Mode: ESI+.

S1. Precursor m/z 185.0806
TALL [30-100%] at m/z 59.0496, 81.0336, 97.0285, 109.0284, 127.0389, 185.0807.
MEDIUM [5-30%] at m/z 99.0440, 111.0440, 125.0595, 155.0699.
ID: The ion is C9H13O4+. Eluted at 5.3 min.
Peaks: 59.0496: C3H7O+ | 81.0336: C5H5O+ | 97.0285: C5H5O2+ (loss of C4H8O2) | 99.0440: C5H7O2+ (loss of C4H6O2) | 109.0284: C6H5O2+ (loss of C3H8O2) | 111.0440: C6H7O2+ (loss of C3H6O2) | 125.0595: C7H9O2+ (loss of C2H4O2) | 127.0389: C6H7O3+ (loss of C3H6O) | 155.0699: C8H11O3+ (loss of CH2O) | 185.0807: C9H13O4+ precursor

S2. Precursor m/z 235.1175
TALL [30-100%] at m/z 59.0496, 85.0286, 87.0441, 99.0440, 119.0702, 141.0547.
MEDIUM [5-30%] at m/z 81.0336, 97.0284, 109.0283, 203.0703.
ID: The ion is C10H19O6+. Eluted at 5.3 min.
Peaks: 59.0496: C3H7O+ | 81.0336: C5H5O+ | 85.0286: C4H5O2+ | 87.0441: C4H7O2+ | 97.0284: C5H5O2+ | 99.0440: C5H7O2+ | 109.0283: C6H5O2+ | 119.0702: C5H11O3+ | 141.0547: C7H9O3+ (loss of C3H10O3)

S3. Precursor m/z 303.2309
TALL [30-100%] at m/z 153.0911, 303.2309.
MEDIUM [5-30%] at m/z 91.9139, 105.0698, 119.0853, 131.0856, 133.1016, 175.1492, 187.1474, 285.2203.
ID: The ion is C20H31O2+. Eluted at 5.4 min.
Peaks: 105.0698: C8H9+ | 119.0853: C9H11+ | 131.0856: C10H11+ | 133.1016: C10H13+ | 153.0911: C9H13O2+ | 187.1474: C14H19+ | 285.2203: C20H29O+ (loss of H2O) | 303.2309: C20H31O2+ precursor

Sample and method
Organism or sample type: Homo sapiens
Mass spectrometer: Q Exactive
Study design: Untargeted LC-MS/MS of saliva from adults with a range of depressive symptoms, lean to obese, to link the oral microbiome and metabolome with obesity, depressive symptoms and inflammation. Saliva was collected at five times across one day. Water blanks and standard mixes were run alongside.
Time: 10:00 h
Extract: 80% methanol
Material: saliva
Data set: SEED - Saliva Dataset
